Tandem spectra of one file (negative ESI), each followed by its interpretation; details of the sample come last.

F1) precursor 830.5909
peak 281.249 / 1000 (C18H33O2-) | peak 770.571 / 255 (C43H81NO8P- loss of C2H4O2) | peak 96.968 / 45 | peak 96.958 / 43 | peak 112.984 / 43 |
peak 506.325 / 40 | peak 281.280 / 34 | peak 230.161 / 25 | peak 148.109 / 19
Call: [M+HCOO]- of PC 18:1_18:1, C44H84NO8P (rule-based lipid annotation). tR 9.4 min. CE 25.

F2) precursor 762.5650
peak 253.217 / 1000 (C16H29O2-) | peak 702.545 / 526 (C39H77NO7P- loss of C2H4O2) | peak 283.265 / 173 | peak 675.500 / 162 (C40H70NO5P-•) | peak 255.233 / 151 (C16H31O2-) |
peak 419.257 / 135 (C21H40O6P-) | peak 466.332 / 115 | peak 299.210 / 87 | peak 508.159 / 85 | peak 318.141 / 77 |
peak 180.093 / 73
Call: The ion is C41H81NO9P-. (p = 0.91). tR 9.4 min. CE 25.

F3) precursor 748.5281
peak 303.233 / 1000 (C20H31O2-) | peak 329.248 / 858 (C22H33O2-) | peak 748.527 / 232 (C43H75NO7P- precursor) | peak 259.243 / 134 (C19H31-) | peak 462.302 / 118 |
peak 436.285 / 106 | peak 688.537 / 84 | peak 241.217 / 72 (C15H29O2-) | peak 363.125 / 59 | peak 134.821 / 58 |
peak 339.775 / 56 | peak 168.112 / 53 | peak 88.923 / 52
Call: Ion C43H75NO7P-, likely [M-H]- of C43H76NO7P; structure open. (p = 0.96). tR 9.5 min. CE 25.

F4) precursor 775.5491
peak 281.249 / 1000 (C18H33O2-) | peak 775.549 / 522 (C42H80O10P- precursor) | peak 283.264 / 405 (C18H35O2-) | peak 715.575 / 399 | peak 152.995 / 114 (C3H6O5P-) |
peak 330.253 / 49 | peak 281.280 / 45 | peak 255.233 / 44 (C16H31O2-) | peak 511.305 / 44 (C24H48O9P-) | peak 329.248 / 38 |
peak 168.042 / 36 | peak 491.277 / 33 | peak 187.807 / 30 | peak 419.258 / 30 | peak 513.607 / 30 |
peak 654.659 / 29 | peak 756.091 / 29 | peak 301.867 / 27 | peak 110.904 / 25
Call: Level 3: PG 18:0_18:1 | C42H81O10P | [M-H]-. tR 9.5 min. CE 25.

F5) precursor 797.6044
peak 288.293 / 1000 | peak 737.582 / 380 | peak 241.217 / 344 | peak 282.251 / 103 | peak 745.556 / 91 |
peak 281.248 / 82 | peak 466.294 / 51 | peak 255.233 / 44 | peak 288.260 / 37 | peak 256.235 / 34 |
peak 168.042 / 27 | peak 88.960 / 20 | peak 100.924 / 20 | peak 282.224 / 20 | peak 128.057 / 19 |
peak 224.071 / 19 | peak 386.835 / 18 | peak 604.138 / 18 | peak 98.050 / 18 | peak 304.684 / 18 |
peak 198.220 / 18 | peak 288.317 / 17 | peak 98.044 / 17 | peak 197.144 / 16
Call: No annotation. tR 9.5 min. CE 25.

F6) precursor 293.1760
peak 236.105 / 1000 (C13H16O4-•) | peak 221.154 / 789 (C14H21O2- loss of C3H4O2) | peak 293.176 / 220 (C17H25O4- precursor) | peak 220.147 / 166 (C14H20O2-•) | peak 193.160 / 108 (C13H21O- loss of C4H4O3) |
peak 221.175 / 48 | peak 249.186 / 40 (C16H25O2- loss of CO2)
Call: The ion is C17H25O4-. (p = 1.00). tR 9.5 min. CE 25.

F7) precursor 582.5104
peak 536.505 / 1000 (C34H66NO3- loss of CH2O2) | peak 280.264 / 168 (C18H34NO-) | peak 230.134 / 151 | peak 436.459 / 83 | peak 99.118 / 80 (C7H15-)
Call: The ion is C35H68NO5-. (p = 1.00). tR 9.5 min. CE 25.

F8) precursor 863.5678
peak 863.566 / 1000 (C45H84O13P- precursor) | peak 102.956 / 526 | peak 281.248 / 459 (C18H33O2-) | peak 283.265 / 396 (C18H35O2-) | peak 241.012 / 373 (C6H10O8P-) |
peak 419.260 / 180 (C28H35O3-) | peak 152.995 / 153 (C3H6O5P-) | peak 581.310 / 141 (C27H50O11P-) | peak 95.954 / 89 | peak 223.002 / 88 (C6H8O7P-) |
peak 230.290 / 70 | peak 78.957 / 68 | peak 599.327 / 63 | peak 579.305 / 46 | peak 259.022 / 44 (C6H12O9P-) |
peak 255.049 / 41 | peak 319.805 / 40
Call: Fragments are those of a phosphatidylinositol. Mass fits PI 18:0_18:1, C45H85O13P, as [M-H]-. tR 9.5 min. CE 25.

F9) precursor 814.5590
peak 309.279 / 1000 (C20H37O2-) | peak 727.531 / 702 | peak 445.273 / 538 | peak 281.247 / 537 | peak 279.233 / 436 (C18H31O2-) |
peak 152.995 / 427 (C3H6O5P-) | peak 754.571 / 323 | peak 78.957 / 205 | peak 305.251 / 167 | peak 463.286 / 150 (C26H42NO4P-•) |
peak 457.118 / 139 | peak 550.606 / 113
Call: [M-H]- of PS 18:1_20:1, C44H82NO10P (rule-based lipid annotation). tR 9.5 min. CE 25.

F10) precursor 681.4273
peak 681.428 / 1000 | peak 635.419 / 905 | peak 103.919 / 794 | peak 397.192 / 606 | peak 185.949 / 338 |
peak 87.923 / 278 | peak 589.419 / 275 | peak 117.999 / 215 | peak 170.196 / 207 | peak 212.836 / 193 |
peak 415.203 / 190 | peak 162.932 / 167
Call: Unknown. tR 9.5 min. CE 25.

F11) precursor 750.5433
peak 329.249 / 1000 (C22H33O2-) | peak 750.542 / 483 (C43H77NO7P- precursor) | peak 303.232 / 412 (C20H31O2-) | peak 241.216 / 349 (C15H29O2-) | peak 690.551 / 274 |
peak 302.220 / 257 | peak 301.218 / 163 (C20H29O2-) | peak 438.301 / 98 | peak 464.313 / 93 (C23H47NO6P-) | peak 255.233 / 74 (C16H31O2-) |
peak 227.200 / 73 | peak 465.318 / 67 | peak 258.229 / 65
Call: Ion C43H77NO7P-, likely [M-H]- of C43H78NO7P; structure open. (p = 0.94). tR 9.6 min. CE 25.

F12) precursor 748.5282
peak 301.217 / 1000 (C20H29O2-) | peak 748.528 / 265 (C43H75NO7P- precursor) | peak 464.314 / 206 (C23H47NO6P-) | peak 257.228 / 199 (C19H29-) | peak 446.303 / 65 (C23H45NO5P-) |
peak 303.233 / 34 | peak 196.038 / 31 | peak 329.249 / 31 | peak 203.180 / 30 | peak 140.011 / 25 |
peak 267.270 / 14 | peak 78.957 / 12
Call: The ion is C43H75NO7P-. Likely class: Glycerophospholipids. (p = 1.00). tR 9.6 min. CE 25.

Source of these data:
Sample origin: Homo sapiens
Mass spectrometer: Thermo Q Exactive Orbitrap
This injection: blank or medium control
Material: renal cancer cells
Medium: DMEM with 10% fetal bovine serum
Extract: methanol-chloroform lipid extraction
Strain: RCC4
Method: negative ion mode
Genotype: control shRNA (shNC)
Study: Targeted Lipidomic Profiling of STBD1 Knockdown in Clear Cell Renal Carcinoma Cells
